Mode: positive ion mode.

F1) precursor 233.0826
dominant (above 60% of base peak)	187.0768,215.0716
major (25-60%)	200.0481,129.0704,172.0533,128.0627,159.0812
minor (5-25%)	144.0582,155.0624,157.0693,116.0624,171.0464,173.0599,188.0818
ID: The ion is C13H13O4+. Retention time: 4.9 min.
Assigned peaks: m/z 215.0716 C13H11O3+ (loss of H2O); m/z 187.0768 C12H11O2+ (loss of CH2O2); m/z 173.0599 C11H9O2+ (loss of C2H4O2); m/z 171.0464 C11H7O2+ (loss of C2H6O2); m/z 159.0812 C11H11O+ (loss of C2H2O3); m/z 129.0704 C10H9+

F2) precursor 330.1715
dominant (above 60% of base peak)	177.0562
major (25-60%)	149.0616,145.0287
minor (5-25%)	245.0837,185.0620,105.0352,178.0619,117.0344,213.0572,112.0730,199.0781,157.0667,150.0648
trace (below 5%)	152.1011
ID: The ion is C19H24NO4+. Retention time: 5.1 min.
Assigned peaks: m/z 245.0837 C14H13O4+ (loss of C5H11N); m/z 213.0572 C13H9O3+; m/z 199.0781 C13H11O2+; m/z 185.0620 C12H9O2+; m/z 177.0562 C10H9O3+; m/z 157.0667 C11H9O+; m/z 149.0616 C9H9O2+; m/z 145.0287 C9H5O2+; m/z 117.0344 C8H5O+; m/z 105.0352 C7H5O+

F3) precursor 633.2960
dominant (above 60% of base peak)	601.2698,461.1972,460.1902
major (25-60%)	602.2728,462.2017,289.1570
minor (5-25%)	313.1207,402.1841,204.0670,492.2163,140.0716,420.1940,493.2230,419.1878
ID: Likely formula C34H40N4O8 ([M+H]+, ion C34H41N4O8+). Class: Tetrapyrroles and derivatives. Retention time: 5.2 min.
Possible structures for C34H40N4O8 [M+H]+ (probability): C=CC1=C(C)C(Cc2[nH]c(C3c4[nH]c(CC5NC(=O)C(C)=C5CCO)c(C)c4C(=O)C3C(=O)OC)c(CCC(=O)O)c2C)NC1=O: 0.43; other: 0.57
Assigned peaks: m/z 601.2698 C33H37N4O7+ (loss of CH4O); m/z 493.2230 C29H33O7+; m/z 419.1878 C26H27O5+; m/z 204.0670 C11H10NO3+; m/z 140.0716 C7H10NO2+

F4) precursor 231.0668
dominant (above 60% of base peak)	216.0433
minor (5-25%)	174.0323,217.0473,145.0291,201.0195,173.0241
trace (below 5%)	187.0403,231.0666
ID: Likely formula C13H10O4 ([M+H]+, ion C13H11O4+). Retention time: 5.2 min.
Possible structures for C13H10O4 [M+H]+ (probability): 1-(4-methoxyfuro[2,3-f][1]benzofuran-8-yl)ethanone, COc1c2ccoc2c(C(C)=O)c2ccoc12: 0.09; Coriandrin, COc1c2ccoc2cc2cc(C)oc(=O)c12: 0.08; Visnagin, COc1c2ccoc2cc2oc(C)cc(=O)c12: 0.05; other: 0.78
Assigned peaks: m/z 231.0666 C13H11O4+ precursor; m/z 187.0403 C11H7O3+ (loss of C2H4O); m/z 145.0291 C9H5O2+ (loss of C4H6O2)

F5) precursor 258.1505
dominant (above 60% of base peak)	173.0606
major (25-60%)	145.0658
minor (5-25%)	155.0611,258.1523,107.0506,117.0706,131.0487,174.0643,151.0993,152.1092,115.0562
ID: The ion is C16H20NO2+. Retention time: 5.2 min.
Assigned peaks: m/z 258.1523 C16H20NO2+ precursor; m/z 173.0606 C11H9O2+ (loss of C5H11N); m/z 152.1092 C9H14NO+; m/z 145.0658 C10H9O+; m/z 131.0487 C9H7O+; m/z 117.0706 C9H9+; m/z 115.0562 C9H7+; m/z 107.0506 C7H7O+

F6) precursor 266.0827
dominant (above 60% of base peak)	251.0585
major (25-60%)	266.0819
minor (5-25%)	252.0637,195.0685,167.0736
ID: The ion is C16H12NO3+. Retention time: 5.3 min.

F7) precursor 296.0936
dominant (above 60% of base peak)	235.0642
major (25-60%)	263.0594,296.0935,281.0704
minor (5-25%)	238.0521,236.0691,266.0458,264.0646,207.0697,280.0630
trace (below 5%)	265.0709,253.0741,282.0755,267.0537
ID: C17H13NO4, [M+H]+: Piperolactam D or an isomer (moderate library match). COc1c(OC)c(O)c2c3c(cc4ccccc42)NC(=O)c13. Retention time: 5.5 min.
Assigned peaks: m/z 296.0935 C17H14NO4+ precursor; m/z 280.0630 C16H10NO4+ (loss of CH4); m/z 266.0458 C15H8NO4+ (loss of C2H6); m/z 238.0521 C14H8NO3+ (loss of C3H6O)

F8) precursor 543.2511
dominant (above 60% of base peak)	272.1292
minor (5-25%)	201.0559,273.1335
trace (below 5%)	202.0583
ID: The ion is C32H35N2O6+. Retention time: 5.6 min.
Assigned peaks: m/z 272.1292 C16H18NO3+; m/z 201.0559 C12H9O3+

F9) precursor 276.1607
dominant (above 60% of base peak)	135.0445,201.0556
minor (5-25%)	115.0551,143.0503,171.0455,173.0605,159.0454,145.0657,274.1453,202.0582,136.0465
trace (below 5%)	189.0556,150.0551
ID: The ion is C16H22NO3+. Retention time: 5.8 min.
Assigned peaks: m/z 189.0556 C11H9O3+ (loss of C5H13N); m/z 173.0605 C11H9O2+; m/z 159.0454 C10H7O2+; m/z 150.0551 C8H8NO2+; m/z 145.0657 C10H9O+; m/z 143.0503 C10H7O+; m/z 135.0445 C8H7O2+; m/z 115.0551 C9H7+

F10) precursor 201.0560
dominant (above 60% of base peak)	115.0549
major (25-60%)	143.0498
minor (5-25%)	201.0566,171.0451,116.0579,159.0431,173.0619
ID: The ion is C12H9O3+. Class: Benzodioxoles. Retention time: 6.1 min.
Assigned peaks: m/z 201.0566 C12H9O3+ precursor; m/z 173.0619 C11H9O2+ (loss of CO); m/z 171.0451 C11H7O2+ (loss of CH2O); m/z 159.0431 C10H7O2+ (loss of C2H2O); m/z 143.0498 C10H7O+ (loss of C2H2O2); m/z 115.0549 C9H7+ (loss of C3H2O3)

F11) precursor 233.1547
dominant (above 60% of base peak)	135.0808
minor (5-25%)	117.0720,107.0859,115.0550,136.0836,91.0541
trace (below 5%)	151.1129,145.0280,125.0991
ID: The ion is C15H21O2+. Retention time: 6.2 min.
Possible structures for C15H20O2 [M+H]+ (probability): CC(C)=CC(=O)CC(C)c1ccc(C)cc1O: 0.09; Turmeronol A, CC(C)=CC(=O)CC(C)c1ccc(C)c(O)c1: 0.06; other: 0.85
Assigned peaks: m/z 151.1129 C10H15O+ (loss of C5H6O); m/z 135.0808 C9H11O+ (loss of C6H10O); m/z 117.0720 C9H9+; m/z 115.0550 C9H7+; m/z 107.0859 C8H11+; m/z 91.0541 C7H7+

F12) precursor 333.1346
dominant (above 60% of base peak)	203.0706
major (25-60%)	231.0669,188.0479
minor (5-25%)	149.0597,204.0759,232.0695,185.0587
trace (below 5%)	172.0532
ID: Likely formula C18H20O6 ([M+H]+, ion C18H21O6+). Retention time: 6.2 min.
Assigned peaks: m/z 231.0669 C13H11O4+; m/z 203.0706 C12H11O3+; m/z 185.0587 C12H9O2+; m/z 149.0597 C9H9O2+

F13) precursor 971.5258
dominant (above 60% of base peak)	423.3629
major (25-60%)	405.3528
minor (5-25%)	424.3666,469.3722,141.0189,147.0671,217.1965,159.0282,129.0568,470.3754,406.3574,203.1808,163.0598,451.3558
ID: Likely formula C49H78O19 ([M+H]+, ion C49H79O19+). Retention time: 6.4 min.
Assigned peaks: m/z 469.3722 C31H49O3+; m/z 451.3558 C31H47O2+; m/z 423.3629 C30H47O+; m/z 405.3528 C30H45+; m/z 217.1965 C16H25+; m/z 203.1808 C15H23+; m/z 163.0598 C6H11O5+; m/z 159.0282 C6H7O5+; m/z 147.0671 C6H11O4+; m/z 141.0189 C6H5O4+; m/z 129.0568 C6H9O3+

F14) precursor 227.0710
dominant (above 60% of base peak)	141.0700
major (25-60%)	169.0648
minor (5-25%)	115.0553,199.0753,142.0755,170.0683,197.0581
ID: The ion is C14H11O3+. Retention time: 6.5 min.
Possible structures (probability): O=C1C=CCC(C=Cc2ccc3c(c2)OCO3)O1 as [M+H-H2O]+: 0.10; 3-(1,3-benzodioxol-5-yl)benzaldehyde, O=Cc1cccc(-c2ccc3c(c2)OCO3)c1 as [M+H]+: 0.06; 6-phenyl-1,3-benzodioxole-5-carbaldehyde, O=Cc1cc2c(cc1-c1ccccc1)OCO2 as [M+H]+: 0.05; 4-(1,3-benzodioxol-5-yl)benzaldehyde, O=Cc1ccc(-c2ccc3c(c2)OCO3)cc1 as [M+H]+: 0.04; 7-(1,3-benzodioxol-5-yl)hepta-2,4,6-trienoic acid, O=C(O)C=CC=CC=Cc1ccc2c(c1)OCO2 as [M+H-H2O]+: 0.04; other: 0.71
Assigned peaks: m/z 199.0753 C13H11O2+ (loss of CO); m/z 169.0648 C12H9O+ (loss of C2H2O2); m/z 141.0700 C11H9+ (loss of C3H2O3); m/z 115.0553 C9H7+

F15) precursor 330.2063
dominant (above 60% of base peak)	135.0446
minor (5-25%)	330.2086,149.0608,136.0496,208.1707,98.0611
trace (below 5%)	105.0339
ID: The ion is C20H28NO3+. Retention time: 6.9 min.
Assigned peaks: m/z 330.2086 C20H28NO3+ precursor; m/z 208.1707 C13H22NO+; m/z 149.0608 C9H9O2+; m/z 135.0446 C8H7O2+; m/z 105.0339 C7H5O+; m/z 98.0611 C5H8NO+

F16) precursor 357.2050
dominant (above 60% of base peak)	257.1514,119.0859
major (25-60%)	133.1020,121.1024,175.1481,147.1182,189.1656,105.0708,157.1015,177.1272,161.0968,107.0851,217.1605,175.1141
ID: Likely formula C20H30O4 ([M+Na]+, ion C20H30NaO4+). Retention time: 7.1 min.
Possible structures for C20H30O4 [M+Na]+ (probability): Crispanone, CC=C(C)C(=O)OC1C=C(C)CCC2(O)C(C(C)C)CC(=O)C12C: 0.18; Lapidine, CC=C(C)C(=O)OC1CC(C)=CC(=O)C2(C)CCC(O)(C(C)C)C12: 0.09; other: 0.73
Assigned peaks: m/z 257.1514 C15H22NaO2+; m/z 217.1605 C15H21O+; m/z 189.1656 C14H21+; m/z 175.1141 C12H15O+; m/z 161.0968 C11H13O+; m/z 157.1015 C12H13+; m/z 147.1182 C11H15+; m/z 133.1020 C10H13+; m/z 121.1024 C9H13+; m/z 119.0859 C9H11+; m/z 105.0708 C8H9+

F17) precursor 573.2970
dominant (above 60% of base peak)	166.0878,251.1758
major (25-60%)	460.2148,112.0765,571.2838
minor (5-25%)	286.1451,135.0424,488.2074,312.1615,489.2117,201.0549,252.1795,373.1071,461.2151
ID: Likely formula C34H40N2O6 ([M+H]+, ion C34H41N2O6+). Retention time: 7.4 min.
Possible structures for C34H40N2O6 [M+H]+ (probability): O=C(C1C=CC(c2ccc3c(c2)OCO3)C(C(=O)N2CCCCC2)C1CCc1ccc2c(c1)OCO2)N1CCCCC1: 0.05; O=C(C1C(C=Cc2ccc3c(c2)OCO3)C(CCc2ccc3c(c2)OCO3)C1C(=O)N1CCCCC1)N1CCCCC1 (in silico): 0.04; O=C(C=CC1C(CCc2ccc3c(c2)OCO3)C(C(=O)N2CCCCC2)C1c1ccc2c(c1)OCO2)N1CCCCC1: 0.03; other: 0.88
Assigned peaks: m/z 488.2074 C29H30NO6+ (loss of C5H11N); m/z 461.2151 C32H29O3+; m/z 460.2148 C28H30NO5+; m/z 373.1071 C23H17O5+; m/z 312.1615 C19H22NO3+; m/z 286.1451 C17H20NO3+; m/z 251.1758 C14H23N2O2+; m/z 201.0549 C12H9O3+; m/z 166.0878 C9H12NO2+; m/z 112.0765 C6H10NO+

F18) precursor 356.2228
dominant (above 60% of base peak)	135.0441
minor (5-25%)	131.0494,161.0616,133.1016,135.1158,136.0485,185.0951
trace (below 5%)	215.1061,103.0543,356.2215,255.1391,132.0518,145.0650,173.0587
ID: The ion is C22H30NO3+. Retention time: 7.4 min.
Assigned peaks: m/z 356.2215 C22H30NO3+ precursor; m/z 255.1391 C17H19O2+; m/z 215.1061 C14H15O2+; m/z 185.0951 C13H13O+; m/z 173.0587 C11H9O2+; m/z 161.0616 C10H9O2+; m/z 145.0650 C10H9O+; m/z 135.1158 C10H15+; m/z 135.0441 C8H7O2+; m/z 133.1016 C10H13+; m/z 131.0494 C9H7O+; m/z 103.0543 C8H7+

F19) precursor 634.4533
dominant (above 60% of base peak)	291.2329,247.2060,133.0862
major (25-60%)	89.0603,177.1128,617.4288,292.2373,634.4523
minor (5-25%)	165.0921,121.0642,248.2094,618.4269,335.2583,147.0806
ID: Tentative: Nonoxynol-9 (C33H60O10, [M+NH4]+), CCCCCCCCCc1ccc(OCCOCCOCCOCCOCCOCCOCCOCCOCCO)cc1, or a close isomer. Retention time: 7.6 min.
Assigned peaks: m/z 634.4523 C33H64NO10+ precursor; m/z 617.4288 C33H61O10+ (loss of NH3); m/z 335.2583 C21H35O3+; m/z 291.2329 C19H31O2+; m/z 247.2060 C17H27O+; m/z 177.1128 C8H17O4+; m/z 165.0921 C10H13O2+; m/z 147.0806 C10H11O+; m/z 133.0862 C6H13O3+; m/z 121.0642 C8H9O+; m/z 89.0603 C4H9O2+

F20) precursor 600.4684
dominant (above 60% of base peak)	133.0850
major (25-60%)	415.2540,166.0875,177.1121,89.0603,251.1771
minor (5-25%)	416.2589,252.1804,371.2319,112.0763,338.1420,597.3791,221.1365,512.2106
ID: The ion is C30H66NO10+. Retention time: 7.7 min.
Assigned peaks: m/z 415.2540 C18H39O10+; m/z 371.2319 C16H35O9+; m/z 177.1121 C8H17O4+; m/z 166.0875 C9H12NO2+; m/z 133.0850 C6H13O3+; m/z 89.0603 C4H9O2+

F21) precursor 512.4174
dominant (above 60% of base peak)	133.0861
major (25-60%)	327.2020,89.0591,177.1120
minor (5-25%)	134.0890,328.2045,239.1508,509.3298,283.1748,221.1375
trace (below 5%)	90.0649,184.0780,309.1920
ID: Likely formula C26H54O8 ([M+NH4]+, ion C26H58NO8+). Retention time: 7.8 min.
Possible structures for C26H54O8 [M+NH4]+ (probability): Dodecylheptaglycol, CCCCCCCCCCCCOCCOCCOCCOCCOCCOCCOCCO: 0.38; CCCCCCCCCCC(C)OCCOCCOCCOCCOCCOCCOCCO (in silico): 0.04; CCCCCCCC(CCCC)OCCOCCOCCOCCOCCOCCOCCO: 0.04; other: 0.54
Assigned peaks: m/z 327.2020 C14H31O8+; m/z 283.1748 C12H27O7+; m/z 239.1508 C10H23O6+; m/z 221.1375 C10H21O5+; m/z 177.1120 C8H17O4+; m/z 133.0861 C6H13O3+; m/z 89.0591 C4H9O2+

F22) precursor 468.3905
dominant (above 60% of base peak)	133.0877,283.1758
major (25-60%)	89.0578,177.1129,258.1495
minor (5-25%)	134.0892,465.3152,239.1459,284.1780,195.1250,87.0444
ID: Likely formula C24H50O7 ([M+NH4]+, ion C24H54NO7+). Retention time: 7.8 min.
Possible structures for C24H50O7 [M+NH4]+ (probability): Hexaethylene glycol monododecyl ether, CCCCCCCCCCCCOCCOCCOCCOCCOCCOCCO: 0.30; CCCCCCCCCCC(C)OCCOCCOCCOCCOCCOCCO (in silico): 0.07; CC(C)CC(C)CC(CC(C)C)OCCOCCOCCOCCOCCOCCO: 0.07; other: 0.56
Assigned peaks: m/z 283.1758 C12H27O7+; m/z 195.1250 C8H19O5+; m/z 87.0444 C4H7O2+

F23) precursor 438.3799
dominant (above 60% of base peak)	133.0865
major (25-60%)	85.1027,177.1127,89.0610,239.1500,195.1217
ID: Likely formula C23H48O6 ([M+NH4]+, ion C23H52NO6+). Retention time: 8.0 min.
Possible structures for C23H48O6 [M+NH4]+ (probability): 2-[2-[2-[2-(2-tridecoxyethoxy)ethoxy]ethoxy]ethoxy]ethanol, CCCCCCCCCCCCCOCCOCCOCCOCCOCCO: 0.30; other: 0.70
Assigned peaks: m/z 239.1500 C10H23O6+; m/z 195.1217 C8H19O5+; m/z 85.1027 C6H13+

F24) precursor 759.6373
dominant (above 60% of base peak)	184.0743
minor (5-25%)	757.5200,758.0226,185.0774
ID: sphingomyelin; SM 38:1;O2; C43H87N2O6P; [M+H]+. Retention time: 9.9 min.

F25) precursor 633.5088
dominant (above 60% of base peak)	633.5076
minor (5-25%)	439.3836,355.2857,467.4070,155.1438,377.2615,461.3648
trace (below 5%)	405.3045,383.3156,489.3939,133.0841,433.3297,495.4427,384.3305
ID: Likely formula C37H70O6 ([M+Na]+, ion C37H70NaO6+). Class: Glycerolipids. Retention time: 10.1 min.
Assigned peaks: m/z 633.5076 C37H70NaO6+ precursor; m/z 489.3939 C29H54NaO4+; m/z 461.3648 C27H50NaO4+; m/z 439.3836 C27H51O4+; m/z 433.3297 C25H46NaO4+; m/z 155.1438 C10H19O+

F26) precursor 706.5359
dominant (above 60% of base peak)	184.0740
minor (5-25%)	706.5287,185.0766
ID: Likely formula C38H76NO8P ([M+H]+, ion C38H77NO8P+). Class: Glycerophospholipids. Retention time: 10.2 min.
Assigned peaks: m/z 184.0740 C5H15NO4P+

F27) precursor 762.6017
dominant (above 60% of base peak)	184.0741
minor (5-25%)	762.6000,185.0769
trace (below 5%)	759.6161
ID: PC 34:0, C42H84NO8P, [M+H]+; phosphatidylcholine by its class-specific fragments. Only the total of carbons and double bonds is known. Retention time: 10.6 min.
Assigned peaks: m/z 762.6000 C42H85NO8P+ precursor; m/z 184.0741 C5H15NO4P+

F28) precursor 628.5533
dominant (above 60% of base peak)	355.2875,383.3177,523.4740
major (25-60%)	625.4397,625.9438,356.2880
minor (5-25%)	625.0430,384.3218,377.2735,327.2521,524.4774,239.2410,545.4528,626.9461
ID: Likely formula C37H70O6 ([M+NH4]+, ion C37H74NO6+). Retention time: 10.7 min.
Assigned peaks: m/z 523.4740 C33H63O4+; m/z 383.3177 C23H43O4+; m/z 355.2875 C21H39O4+; m/z 327.2521 C19H35O4+

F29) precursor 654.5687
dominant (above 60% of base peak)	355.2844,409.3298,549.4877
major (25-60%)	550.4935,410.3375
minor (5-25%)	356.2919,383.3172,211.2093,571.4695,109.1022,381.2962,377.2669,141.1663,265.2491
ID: Likely formula C39H72O6 ([M+NH4]+, ion C39H76NO6+). Retention time: 10.9 min.
Assigned peaks: m/z 549.4877 C35H65O4+; m/z 409.3298 C25H45O4+; m/z 383.3172 C23H43O4+; m/z 355.2844 C21H39O4+; m/z 109.1022 C8H13+

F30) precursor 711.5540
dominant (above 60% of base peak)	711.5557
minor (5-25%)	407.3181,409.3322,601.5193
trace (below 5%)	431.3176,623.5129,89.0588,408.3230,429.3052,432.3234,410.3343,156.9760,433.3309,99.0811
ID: Tentative composition C43H76NaO6+. Retention time: 11.1 min.
Assigned peaks: m/z 711.5557 C43H76NaO6+ precursor; m/z 429.3052 C27H41O4+; m/z 99.0811 C6H11O+

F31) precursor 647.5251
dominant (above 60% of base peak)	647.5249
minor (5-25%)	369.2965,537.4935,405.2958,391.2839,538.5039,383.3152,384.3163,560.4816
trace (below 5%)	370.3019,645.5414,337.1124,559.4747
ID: Likely formula C38H72O6 ([M+Na]+, ion C38H72NaO6+). Retention time: 11.7 min.
Assigned peaks: m/z 647.5249 C38H72NaO6+ precursor; m/z 537.4935 C34H65O4+; m/z 405.2958 C23H42NaO4+; m/z 391.2839 C22H40NaO4+; m/z 369.2965 C20H42NaO4+

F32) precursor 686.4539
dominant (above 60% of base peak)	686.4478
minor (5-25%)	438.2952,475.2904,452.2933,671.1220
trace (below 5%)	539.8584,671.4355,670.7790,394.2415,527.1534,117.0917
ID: No confident match or formula. Retention time: 11.9 min.

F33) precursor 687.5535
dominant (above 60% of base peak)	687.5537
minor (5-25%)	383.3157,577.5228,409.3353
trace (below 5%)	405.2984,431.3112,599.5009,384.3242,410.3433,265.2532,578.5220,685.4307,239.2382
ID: Likely formula C41H76O6 ([M+Na]+, ion C41H76NaO6+). Class: Glycerolipids. Retention time: 12.6 min.
Assigned peaks: m/z 687.5537 C41H76NaO6+ precursor; m/z 431.3112 C25H44NaO4+; m/z 409.3353 C25H45O4+; m/z 239.2382 C16H31O+

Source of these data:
Source given for the study: food metagenome
Mass spectrometer: maXis
Sample: food category: food_source_plant; extract: ethanol-water (19:1); material: Lentils_dry_cooked_NS_as_to_fat_added_in_cooking; method: C18 reverse phase UHPLC, ESI positive, Bruker maXis impact HD; setting: solid material, frozen
Data set: GFOP - Food - Beverage - Data set 1
